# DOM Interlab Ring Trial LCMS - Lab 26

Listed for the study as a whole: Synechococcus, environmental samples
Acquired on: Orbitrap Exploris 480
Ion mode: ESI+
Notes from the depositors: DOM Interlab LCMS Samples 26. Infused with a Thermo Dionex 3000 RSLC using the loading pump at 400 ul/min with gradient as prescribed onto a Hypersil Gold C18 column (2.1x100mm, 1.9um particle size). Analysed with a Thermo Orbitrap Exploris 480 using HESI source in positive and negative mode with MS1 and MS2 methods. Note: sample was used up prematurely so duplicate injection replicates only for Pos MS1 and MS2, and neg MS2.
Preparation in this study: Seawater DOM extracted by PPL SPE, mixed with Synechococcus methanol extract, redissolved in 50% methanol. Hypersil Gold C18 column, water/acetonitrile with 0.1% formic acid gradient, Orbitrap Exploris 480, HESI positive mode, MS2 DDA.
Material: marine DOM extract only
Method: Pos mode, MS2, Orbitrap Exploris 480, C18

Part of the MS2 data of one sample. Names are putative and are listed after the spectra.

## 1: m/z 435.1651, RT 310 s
202.078 (45), 203.086 (8), 215.107 (4, C14H15O2+), 239.107 (3, C16H15O2+ loss of C6H12O7), 255.102 (6, C16H15O3+ loss of C6H12O6), 269.081 (4, C16H13O4+ loss of C6H14O5), 269.117 (5, C17H17O3+ loss of C5H10O6), 283.097 (4, C17H15O4+ loss of C5H12O5), 283.133 (4, C18H19O3+ loss of C4H8O6), 287.128 (4, C17H19O4+ loss of C5H8O5), 297.112 (5, C18H17O4+ loss of C4H10O5), 297.149 (4, C19H21O3+ loss of C3H6O6), 311.128 (5, C19H19O4+ loss of C3H8O5), 315.123 (3, C18H19O5+ loss of C4H8O4), 325.144 (5, C20H21O4+ loss of C2H6O5), 329.137 (6), 339.123 (4, C20H19O5+ loss of C2H8O4), 343.119 (5, C19H19O6+ loss of C3H8O3), 343.155 (4, C20H23O5+ loss of C2H4O4), 353.138 (4, C21H21O5+ loss of CH6O4), 357.134 (7, C20H21O6+ loss of C2H6O3), 361.128 (3, C19H21O7+ loss of C3H6O2), 371.149 (7, C21H23O6+ loss of CH2O2 + H2O), 371.186 (4), 375.109 (5), 375.146 (7), 385.129 (7, C21H21O7+ loss of CH6O2), 389.125 (3), 389.160 (8, C21H25O7+ loss of CH2O2), 399.145 (6), 399.180 (5), 403.104 (4), 403.145 (7), 417.118 (5), 417.156 (14, C22H25O8+ loss of H2O), 435.164 (100, C22H27O9+ precursor)
## 2: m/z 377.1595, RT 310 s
201.091 (7, C13H13O2+ loss of C7H12O5), 202.078 (43), 203.084 (10), 211.112 (9, C15H15O+ loss of C5H10O6), 215.106 (7, C14H15O2+ loss of C6H10O5), 225.128 (6, C16H17O+ loss of C4H8O6), 227.107 (6, C15H15O2+ loss of C5H10O5), 229.122 (8, C15H17O2+ loss of C5H8O5), 243.102 (7, C15H15O3+ loss of C5H10O4), 243.138 (7, C16H19O2+ loss of C4H6O5), 253.122 (8, C17H17O2+ loss of C3H8O5), 257.081 (7, C15H13O4+ loss of C5H12O3), 257.117 (9, C16H17O3+ loss of C4H8O4), 271.097 (10, C16H15O4+ loss of C4H10O3), 271.132 (9), 281.118 (6, C18H17O3+ loss of C2H8O4), 285.111 (8), 285.148 (8, C18H21O3+ loss of C2H4O4), 289.106 (6, C16H17O5+ loss of C4H8O2), 299.092 (6, C17H15O5+ loss of C3H10O2), 299.127 (15, C18H19O4+ loss of C2H6O3), 303.123 (6, C17H19O5+ loss of C3H6O2), 313.108 (7, C18H17O5+ loss of C2H8O2), 313.144 (15, C19H21O4+ loss of CH2O2 + H2O), 317.100 (8), 317.137 (13), 327.123 (6, C19H19O5+ loss of CH6O2), 331.116 (11), 331.153 (18), 341.138 (6, C20H21O5+ loss of 2 H2O), 345.098 (6), 345.137 (8), 359.113 (13), 359.150 (24, C20H23O6+ loss of H2O), 359.187 (6), 377.159 (100, C20H25O7+ precursor)
## 3: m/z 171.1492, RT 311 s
46.065 (15, C2H8N+ loss of C7H11NO), 55.054 (2, C4H7+ loss of C5H12N2O), 67.054 (1), 72.044 (15, C3H6NO+ loss of C6H13N), 79.054 (1), 80.058 (1), 83.086 (7, C6H11+ loss of C3H8N2O), 84.089 (2), 89.071 (34, C3H9N2O+ loss of C6H10), 93.070 (1), 97.101 (3, C7H13+ loss of C2H6N2O), 98.105 (4), 107.086 (1), 108.089 (4), 111.081 (1), 125.096 (2, C8H13O+ loss of CH6N2), 125.115 (2), 126.099 (5), 136.084 (3), 143.086 (1), 143.126 (3), 153.091 (1), 153.110 (1), 154.094 (2), 156.094 (1), 171.149 (100, C9H19N2O+ precursor)
## 4: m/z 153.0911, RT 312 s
43.018 (2), 55.018 (18, C3H3O+ loss of C6H10O), 55.054 (5, C4H7+ loss of C5H6O2), 57.033 (2), 67.054 (4, C5H7+ loss of C4H6O2), 69.034 (2), 69.070 (2), 79.054 (15, C6H7+ loss of C3H6O2), 81.070 (7, C6H9+ loss of C3H4O2), 83.049 (2), 83.086 (1), 85.028 (3), 91.054 (2), 93.070 (22, C7H9+ loss of C2H4O2), 95.049 (4, C6H7O+ loss of C3H6O), 95.085 (2), 97.065 (4, C6H9O+ loss of C3H4O), 97.101 (6, C7H13+ loss of C2O2), 107.049 (2), 107.086 (40, C8H11+ loss of CH2O2), 109.065 (6, C7H9O+ loss of C2H4O), 109.101 (3), 111.044 (4, C6H7O2+ loss of C3H6), 111.080 (15, C7H11O+ loss of C2H2O), 111.968 (2), 117.070 (3, C9H9+ loss of 2 H2O), 125.060 (8, C7H9O2+ loss of C2H4), 125.096 (73, C8H13O+ loss of CO), 135.044 (4), 135.081 (30, C9H11O+ loss of H2O), 135.117 (2), 153.091 (100, C9H13O2+ precursor)
## 5: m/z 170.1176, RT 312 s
54.997 (2), 55.018 (3, C3H3O+ loss of C6H13NO), 55.054 (11, C4H7+ loss of C5H9NO2), 57.070 (4, C4H9+ loss of C5H7NO2), 67.054 (11, C5H7+ loss of C4H9NO2), 69.033 (3, C4H5O+ loss of C5H11NO), 79.054 (11, C6H7+ loss of C3H9NO2), 81.070 (6, C6H9+ loss of C3H7NO2), 83.049 (1), 83.086 (34, C6H11+ loss of C3H5NO2), 84.105 (2), 86.060 (7, C4H8NO+ loss of C5H8O), 93.070 (8, C7H9+ loss of C2H7NO2), 97.101 (52, C7H13+ loss of C2H3NO2), 100.076 (2, C5H10NO+ loss of C4H6O), 100.112 (6, C6H14N+ loss of C3H2O2), 107.085 (45, C8H11+ loss of CH5NO2), 109.101 (5, C8H13+ loss of CH3NO2), 110.068 (2), 111.080 (2), 117.070 (2), 124.112 (21, C8H14N+ loss of CH2O2), 125.096 (58, C8H13O+ loss of CH3NO), 135.080 (36, C9H11O+ loss of H2O + NH3), 142.123 (38, C8H16NO+ loss of CO), 152.107 (10, C9H14NO+ loss of H2O), 152.143 (4), 153.091 (24, C9H13O2+ loss of NH3), 170.118 (100, C9H16NO2+ precursor)
## 6: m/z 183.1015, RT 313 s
81.070 (7, C6H9+ loss of C4H6O3), 91.054 (2), 93.070 (4), 95.049 (4, C6H7O+ loss of C4H8O2), 95.085 (18, C7H11+ loss of C3H4O3), 98.984 (3), 99.044 (8, C5H7O2+ loss of C5H8O), 105.070 (12, C8H9+ loss of C2H6O3), 107.086 (3), 109.065 (18, C7H9O+ loss of C3H6O2), 109.101 (4, C8H13+ loss of C2H2O3), 113.964 (20), 119.085 (12, C9H11+ loss of CH2O2 + H2O), 123.044 (5, C7H7O2+ loss of C3H8O), 123.080 (100, C8H11O+ loss of C2H4O2), 123.117 (4), 127.016 (2), 131.974 (10), 133.065 (9, C9H9O+ loss of CH6O2), 137.060 (3), 137.096 (17, C9H13O+ loss of CH2O2), 141.055 (4), 141.091 (9, C8H13O2+ loss of C2H2O), 141.959 (10), 147.081 (4), 151.039 (3), 151.075 (39, C9H11O2+ loss of CH4O), 155.086 (9), 155.107 (3), 159.969 (14), 165.055 (3), 165.091 (38, C10H13O2+ loss of H2O), 165.127 (7), 168.093 (6), 169.086 (8, C9H13O3+ loss of CH2), 183.102 (76, C10H15O3+ precursor)
## 7: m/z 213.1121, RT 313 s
55.018 (3), 79.054 (4), 81.070 (3), 93.070 (8, C7H9+ loss of C4H8O4), 97.065 (3), 99.044 (3), 107.086 (22, C8H11+ loss of C3H6O4), 111.044 (3), 117.070 (3), 119.086 (4, C9H11+ loss of C2H6O4), 121.065 (3), 121.101 (12, C9H13+ loss of C2H4O4), 123.081 (4), 125.096 (36, C8H13O+ loss of C3H4O3), 135.081 (16, C9H11O+ loss of C2H6O3), 135.117 (3), 139.075 (4), 139.112 (6, C9H15O+ loss of C2H2O3), 145.101 (4), 153.055 (5, C8H9O3+ loss of C3H8O), 153.091 (100, C9H13O2+ loss of C2H4O2), 157.101 (6), 163.076 (13, C10H11O2+ loss of CH6O2), 163.112 (5), 171.081 (4), 171.102 (4, C9H15O3+ loss of C2H2O), 171.117 (4), 181.086 (26, C10H13O3+ loss of CH4O), 181.122 (6), 185.096 (12), 185.132 (5), 195.102 (7, C11H15O3+ loss of H2O), 199.097 (24, C10H15O4+ loss of CH2), 202.078 (20), 203.085 (3), 213.112 (10, C11H17O4+ precursor)
## 8: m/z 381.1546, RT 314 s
202.078 (67), 203.084 (13), 203.107 (7, C13H15O2+ loss of C6H10O6), 215.107 (13, C14H15O2+ loss of C5H10O6), 217.086 (7, C13H13O3+ loss of C6H12O5), 229.086 (8, C14H13O3+ loss of C5H12O5), 229.122 (10, C15H17O2+ loss of C4H8O6), 233.117 (7, C14H17O3+ loss of C5H8O5), 239.107 (7, C16H15O2+ loss of C3H10O6), 243.102 (9, C15H15O3+ loss of C4H10O5), 243.138 (7, C16H19O2+ loss of C3H6O6), 257.117 (13, C16H17O3+ loss of C3H8O5), 259.133 (7, C16H19O3+ loss of C3H6O5), 261.112 (14, C15H17O4+ loss of C4H8O4), 271.133 (10, C17H19O3+ loss of C2H6O5), 275.128 (14, C16H19O4+ loss of C3H6O4), 285.112 (13, C17H17O4+ loss of C2H8O4), 289.105 (10), 289.142 (10), 299.128 (8, C18H19O4+ loss of CH6O4), 303.086 (8, C16H15O6+ loss of C3H10O2), 303.122 (21, C17H19O5+ loss of C2H6O3), 307.116 (9), 317.138 (16, C18H21O5+ loss of CH2O2 + H2O), 317.175 (7), 321.097 (7, C16H17O7+ loss of C3H8O), 321.130 (11), 331.118 (11, C18H19O6+ loss of CH6O2), 335.112 (7, C17H19O7+ loss of C2H6O), 335.148 (16), 345.133 (13, C19H21O6+ loss of 2 H2O), 349.125 (11), 363.104 (8), 363.144 (29, C19H23O7+ loss of H2O), 363.181 (10), 381.154 (100, C19H25O8+ precursor)
## 9: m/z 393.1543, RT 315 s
202.078 (40), 203.083 (6), 215.107 (7, C14H15O2+ loss of C6H10O6), 227.106 (5, C15H15O2+ loss of C5H10O6), 241.122 (5, C16H17O2+ loss of C4H8O6), 245.118 (5, C15H17O3+ loss of C5H8O5), 255.102 (5, C16H15O3+ loss of C4H10O5), 259.096 (4, C15H15O4+ loss of C5H10O4), 259.133 (4, C16H19O3+ loss of C4H6O5), 269.117 (6, C17H17O3+ loss of C3H8O5), 271.133 (4, C17H19O3+ loss of C3H6O5), 273.112 (7, C16H17O4+ loss of C4H8O4), 283.132 (5, C18H19O3+ loss of C2H6O5), 287.128 (7, C17H19O4+ loss of C3H6O4), 297.113 (5, C18H17O4+ loss of C2H8O4), 301.106 (6), 301.142 (7), 305.138 (4, C17H21O5+ loss of C3H4O3), 315.087 (4, C17H15O6+ loss of C3H10O2), 315.122 (9, C18H19O5+ loss of C2H6O3), 319.118 (4, C17H19O6+ loss of C3H6O2), 319.155 (4, C18H23O5+ loss of C2H2O3), 329.138 (9, C19H21O5+ loss of CH2O2 + H2O), 329.176 (5), 333.097 (4, C17H17O7+ loss of C3H8O), 333.131 (10), 343.118 (4, C19H19O6+ loss of CH6O2), 347.112 (4, C18H19O7+ loss of C2H6O), 347.149 (14, C19H23O6+ loss of CH2O2), 357.133 (6, C20H21O6+ loss of 2 H2O), 357.170 (5), 361.130 (7), 375.107 (5), 375.144 (20, C20H23O7+ loss of H2O), 375.181 (7), 393.153 (100, C20H25O8+ precursor)
## 10: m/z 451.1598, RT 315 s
83.049 (3, C5H7O+), 123.081 (3, C8H11O+), 202.078 (40), 203.084 (7), 231.102 (3, C14H15O3+), 287.127 (3, C17H19O4+ loss of C5H8O6), 299.092 (3, C17H15O5+ loss of C5H12O5), 299.128 (3, C18H19O4+ loss of C4H8O6), 309.149 (3, C20H21O3+ loss of C2H6O7), 313.107 (5, C18H17O5+ loss of C4H10O5), 327.123 (5, C19H19O5+ loss of C3H8O5), 327.159 (4, C20H23O4+ loss of C2H4O6), 331.118 (4, C18H19O6+ loss of C4H8O4), 341.102 (4, C19H17O6+ loss of C3H10O4), 341.138 (5, C20H21O5+ loss of C2H6O5), 345.133 (5, C19H21O6+ loss of C3H6O4), 355.118 (4, C20H19O6+ loss of C2H8O4), 355.154 (3, C21H23O5+ loss of CH4O5), 359.150 (4, C20H23O6+ loss of C2H4O4), 373.129 (8, C20H21O7+ loss of C2H6O3), 373.165 (3, C21H25O6+ loss of CH2O4), 387.147 (5), 387.181 (3), 389.159 (4, C21H25O7+ loss of CH2O3), 391.141 (5), 401.124 (7), 405.155 (5, C21H25O8+ loss of CH2O2), 407.170 (4, C21H27O8+ loss of CO2), 415.138 (4, C22H23O8+ loss of 2 H2O), 415.175 (5), 419.098 (3), 419.137 (9), 419.180 (3), 433.150 (12, C22H25O9+ loss of H2O), 433.187 (11), 451.158 (100, C22H27O10+ precursor)
## 11: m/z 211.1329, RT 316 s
81.070 (8, C6H9+ loss of C6H10O3), 83.049 (7, C5H7O+ loss of C7H12O2), 91.054 (7, C7H7+ loss of C5H12O3), 93.070 (8, C7H9+ loss of C5H10O3), 95.049 (85, C6H7O+ loss of C6H12O2), 95.085 (7, C7H11+ loss of C5H8O3), 97.065 (11, C6H9O+ loss of C6H10O2), 105.070 (11, C8H9+ loss of C4H10O3), 107.086 (7, C8H11+ loss of C4H8O3), 109.065 (18, C7H9O+ loss of C5H10O2), 111.044 (7, C6H7O2+ loss of C6H12O), 119.085 (7, C9H11+ loss of C3H8O3), 121.101 (6, C9H13+ loss of C3H6O3), 123.080 (12, C8H11O+ loss of C4H8O2), 133.101 (18, C10H13+ loss of C2H6O3), 135.080 (12, C9H11O+ loss of C3H8O2), 137.060 (7, C8H9O2+ loss of C4H10O), 137.096 (6, C9H13O+ loss of C3H6O2), 147.117 (13, C11H15+ loss of CH2O2 + H2O), 151.075 (30, C9H11O2+ loss of C3H8O), 151.112 (22, C10H15O+ loss of C2H4O2), 155.085 (7), 157.101 (6, C12H13+ loss of 3 H2O), 165.091 (11, C10H13O2+ loss of C2H6O), 165.127 (11, C11H17O+ loss of CH2O2), 169.101 (9), 175.112 (13, C12H15O+ loss of 2 H2O), 179.070 (8), 183.080 (11), 183.117 (12), 193.086 (9), 193.122 (47, C12H17O2+ loss of H2O), 197.064 (5), 202.078 (48), 203.083 (9), 211.133 (100, C12H19O3+ precursor)
## 12: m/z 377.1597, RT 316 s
202.078 (61), 203.084 (11), 215.107 (7, C14H15O2+ loss of C6H10O5), 225.091 (7, C15H13O2+ loss of C5H12O5), 227.107 (7, C15H15O2+ loss of C5H10O5), 229.086 (7, C14H13O3+ loss of C6H12O4), 229.123 (7, C15H17O2+ loss of C5H8O5), 239.107 (6, C16H15O2+ loss of C4H10O5), 243.102 (6, C15H15O3+ loss of C5H10O4), 243.138 (6, C16H19O2+ loss of C4H6O5), 253.123 (9, C17H17O2+ loss of C3H8O5), 257.081 (7, C15H13O4+ loss of C5H12O3), 257.117 (10, C16H17O3+ loss of C4H8O4), 271.133 (14, C17H19O3+ loss of C3H6O4), 273.112 (6, C16H17O4+ loss of C4H8O3), 285.112 (9, C17H17O4+ loss of C3H8O3), 285.148 (8, C18H21O3+ loss of C2H4O4), 289.142 (7), 295.133 (6, C19H19O3+ loss of CH6O4), 299.092 (7, C17H15O5+ loss of C3H10O2), 299.127 (12, C18H19O4+ loss of C2H6O3), 303.122 (8, C17H19O5+ loss of C3H6O2), 313.107 (7, C18H17O5+ loss of C2H8O2), 313.143 (14, C19H21O4+ loss of CH2O2 + H2O), 317.102 (9, C17H17O6+ loss of C3H8O), 317.137 (13), 327.123 (6, C19H19O5+ loss of CH6O2), 331.117 (11, C18H19O6+ loss of C2H6O), 331.154 (18, C19H23O5+ loss of CH2O2), 341.137 (9), 345.095 (8), 345.137 (9), 359.109 (8), 359.150 (28, C20H23O6+ loss of H2O), 359.186 (6), 377.160 (100, C20H25O7+ precursor)
## 13: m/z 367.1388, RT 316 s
173.096 (6, C12H13O+ loss of C6H10O7), 202.078 (64), 203.084 (13), 203.106 (8, C13H15O2+ loss of C5H8O6), 215.106 (9, C14H15O2+ loss of C4H8O6), 217.123 (7, C14H17O2+ loss of C4H6O6), 219.102 (7, C13H15O3+ loss of C5H8O5), 227.107 (6, C15H15O2+ loss of C3H8O6), 229.086 (8, C14H13O3+ loss of C4H10O5), 229.122 (6, C15H17O2+ loss of C3H6O6), 233.117 (7, C14H17O3+ loss of C4H6O5), 243.102 (10, C15H15O3+ loss of C3H8O5), 245.117 (7, C15H17O3+ loss of C3H6O5), 247.097 (10, C14H15O4+ loss of C4H8O4), 247.133 (7, C15H19O3+ loss of C3H4O5), 257.118 (6, C16H17O3+ loss of C2H6O5), 261.111 (11, C15H17O4+ loss of C3H6O4), 271.097 (7, C16H15O4+ loss of C2H8O4), 271.133 (8, C17H19O3+ loss of CH4O5), 275.091 (7, C15H15O5+ loss of C3H8O3), 275.127 (12, C16H19O4+ loss of C2H4O4), 289.106 (18, C16H17O5+ loss of C2H6O3), 289.144 (7, C17H21O4+ loss of CH2O4), 303.122 (13, C17H19O5+ loss of CH2O2 + H2O), 303.158 (10), 307.116 (16), 307.154 (7), 317.102 (10, C17H17O6+ loss of CH6O2), 321.131 (15), 321.170 (7), 331.117 (9, C18H19O6+ loss of 2 H2O), 331.153 (9), 335.109 (11), 349.128 (20, C18H21O7+ loss of H2O), 349.163 (15), 367.137 (100, C18H23O8+ precursor)
## 14: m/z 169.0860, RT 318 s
43.018 (2), 67.054 (2), 69.034 (2), 79.054 (2), 81.070 (18, C6H9+ loss of C3H4O3), 83.049 (2), 91.054 (11, C7H7+ loss of C2H6O3), 93.070 (2), 95.049 (11, C6H7O+ loss of C3H6O2), 95.085 (10, C7H11+ loss of C2H2O3), 99.044 (2), 99.080 (5, C6H11O+ loss of C3H2O2), 105.070 (3), 107.085 (2), 109.065 (71, C7H9O+ loss of C2H4O2), 109.101 (5), 111.044 (6, C6H7O2+ loss of C3H6O), 111.080 (2), 113.060 (3, C6H9O2+ loss of C3H4O), 123.044 (3), 123.080 (36, C8H11O+ loss of CH2O2), 123.117 (3), 127.039 (2), 127.075 (12, C7H11O2+ loss of C2H2O), 133.065 (2), 137.023 (3), 137.060 (19, C8H9O2+ loss of CH4O), 141.070 (3), 141.091 (17, C8H13O2+ loss of CO), 146.060 (2), 151.039 (4), 151.075 (18, C9H11O2+ loss of H2O), 151.112 (2), 154.078 (4), 155.070 (2), 169.086 (100, C9H13O3+ precursor)
## 15: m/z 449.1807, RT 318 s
202.078 (55), 203.083 (12), 211.112 (4, C15H15O+), 241.122 (4, C16H17O2+), 251.107 (5, C17H15O2+ loss of C6H14O7), 279.138 (4, C19H19O2+ loss of C4H10O7), 293.119 (4), 297.112 (4, C18H17O4+ loss of C5H12O5), 297.148 (5, C19H21O3+ loss of C4H8O6), 307.133 (4, C20H19O3+ loss of C3H10O6), 315.122 (4, C18H19O5+ loss of C5H10O4), 325.143 (5, C20H21O4+ loss of C3H8O5), 329.139 (4, C19H21O5+ loss of C4H8O4), 343.118 (4, C19H19O6+ loss of C4H10O3), 343.155 (6, C20H23O5+ loss of C3H6O4), 353.139 (8, C21H21O5+ loss of C2H8O4), 357.134 (6, C20H21O6+ loss of C3H8O3), 357.171 (4, C21H25O5+ loss of C2H4O4), 367.153 (5, C22H23O5+ loss of CH6O4), 371.113 (5, C20H19O7+ loss of C3H10O2), 371.150 (9), 385.129 (5, C21H21O7+ loss of C2H8O2), 385.165 (11, C22H25O6+ loss of CH2O2 + H2O), 389.123 (7, C20H21O8+ loss of C3H8O), 389.161 (8), 399.146 (5), 403.140 (7, C21H23O8+ loss of C2H6O), 403.176 (9, C22H27O7+ loss of CH2O2), 405.154 (5, C21H25O8+ loss of C2H4O), 413.160 (9, C23H25O7+ loss of 2 H2O), 417.122 (9), 417.158 (11), 431.133 (13), 431.170 (17, C23H27O8+ loss of H2O), 431.207 (5), 449.181 (100, C23H29O9+ precursor)
## 16: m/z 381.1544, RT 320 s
173.096 (7, C12H13O+), 177.091 (6, C11H13O2+), 187.112 (7, C13H15O+ loss of C6H10O7), 189.091 (6, C12H13O2+ loss of C7H12O6), 201.091 (8, C13H13O2+ loss of C6H12O6), 202.078 (46), 203.084 (7), 203.107 (6, C13H15O2+ loss of C6H10O6), 213.091 (6, C14H13O2+ loss of C5H12O6), 215.107 (9, C14H15O2+ loss of C5H10O6), 219.102 (7, C13H15O3+ loss of C6H10O5), 229.123 (11, C15H17O2+ loss of C4H8O6), 243.102 (10, C15H15O3+ loss of C4H10O5), 245.118 (6, C15H17O3+ loss of C4H8O5), 247.097 (6, C14H15O4+ loss of C5H10O4), 257.117 (11, C16H17O3+ loss of C3H8O5), 261.112 (7, C15H17O4+ loss of C4H8O4), 275.128 (13, C16H19O4+ loss of C3H6O4), 285.113 (12, C17H17O4+ loss of C2H8O4), 289.107 (9, C16H17O5+ loss of C3H8O3), 289.142 (8), 299.128 (7, C18H19O4+ loss of CH6O4), 303.086 (6, C16H15O6+ loss of C3H10O2), 303.123 (19, C17H19O5+ loss of C2H6O3), 303.159 (7, C18H23O4+ loss of CH2O4), 307.117 (6, C16H19O6+ loss of C3H6O2), 317.137 (15), 321.132 (12), 331.117 (10, C18H19O6+ loss of CH6O2), 335.149 (14, C18H23O6+ loss of CH2O2), 345.134 (11, C19H21O6+ loss of 2 H2O), 345.169 (8), 349.130 (10), 363.144 (20, C19H23O7+ loss of H2O), 363.181 (7), 381.153 (100, C19H25O8+ precursor)
## 17: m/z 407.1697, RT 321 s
199.112 (4, C14H15O+), 202.078 (44), 203.084 (10), 213.091 (5, C14H13O2+ loss of C7H14O6), 241.086 (5, C15H13O3+ loss of C6H14O5), 255.102 (7, C16H15O3+ loss of C5H12O5), 255.138 (5, C17H19O2+ loss of C4H8O6), 257.117 (6, C16H17O3+ loss of C5H10O5), 273.113 (7, C16H17O4+ loss of C5H10O4), 283.097 (6), 283.133 (8, C18H19O3+ loss of C3H8O5), 285.112 (5, C17H17O4+ loss of C4H10O4), 287.092 (5, C16H15O5+ loss of C5H12O3), 287.128 (6, C17H19O4+ loss of C4H8O4), 297.112 (7, C18H17O4+ loss of C3H10O4), 301.107 (6, C17H17O5+ loss of C4H10O3), 301.143 (8, C18H21O4+ loss of C3H6O4), 311.128 (8, C19H19O4+ loss of C2H8O4), 315.122 (8), 315.160 (6, C19H23O4+ loss of C2H4O4), 325.145 (5), 329.102 (8, C18H17O6+ loss of C3H10O2), 329.138 (11, C19H21O5+ loss of C2H6O3), 333.134 (5, C18H21O6+ loss of C3H6O2), 343.153 (10, C20H23O5+ loss of CH2O2 + H2O), 347.112 (10, C18H19O7+ loss of C3H8O), 347.149 (11, C19H23O6+ loss of C2H4O2), 357.134 (7, C20H21O6+ loss of CH6O2), 361.126 (8), 361.163 (11), 371.149 (10, C21H23O6+ loss of 2 H2O), 375.112 (7), 375.146 (9), 389.123 (10), 389.160 (20, C21H25O7+ loss of H2O), 407.169 (100, C21H27O8+ precursor)
## 18: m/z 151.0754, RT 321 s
79.054 (4), 95.086 (7, C7H11+ loss of C2O2), 105.070 (30, C8H9+ loss of CH2O2), 107.086 (3), 123.080 (100, C8H11O+ loss of CO), 133.065 (7, C9H9O+ loss of H2O), 151.075 (38, C9H11O2+ precursor)

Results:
1 (435.1651): Composition C22H27O9+; not identified further.
2 (377.1595): Composition C20H25O7+; not identified further.
3 (171.1492): Likely formula C9H18N2O ([M+H]+, ion C9H19N2O+).
Possible structures for C9H18N2O [M+H]+ (probability): 3-Cyclohexyl-1,1-dimethylurea, CN(C)C(=O)NC1CCCCC1: 42%; none of these: 58%
4 (153.0911): Composition C9H13O2+; not identified further.
5 (170.1176): Composition C9H16NO2+; not identified further.
6 (183.1015): Composition C10H15O3+; not identified further.
7 (213.1121): Composition C11H17O4+; not identified further.
8 (381.1546): Likely formula C19H24O8 ([M+H]+, ion C19H25O8+).
9 (393.1543): Composition C20H25O8+; not identified further.
10 (451.1598): Composition C22H27O10+; not identified further.
11 (211.1329): Likely formula C12H18O3 ([M+H]+, ion C12H19O3+).
12 (377.1597): Composition C20H25O7+; not identified further.
13 (367.1388): Likely formula C18H22O8 ([M+H]+, ion C18H23O8+).
14 (169.0860): Composition C9H13O3+; not identified further.
Possible structures for C9H12O3 [M+H]+ (probability): 3-methyl-2-(3-oxobutyl)-2H-furan-5-one, CC(=O)CCC1OC(=O)C=C1C: 9%; Epoxyoxophorone, CC1(C)CC(=O)C2OC2(C)C1=O: 4%; 2-(3-oxobutyl)cyclopentane-1,3-dione, CC(=O)CCC1C(=O)CCC1=O: 3%; CC(=O)CCC1=C(C)COC1=O (in silico): 3%; none of these: 81%
15 (449.1807): Composition C23H29O9+; not identified further.
16 (381.1544): Likely formula C19H24O8 ([M+H]+, ion C19H25O8+).
17 (407.1697): Composition C21H27O8+; not identified further.
18 (151.0754): Composition C9H11O2+; not identified further.
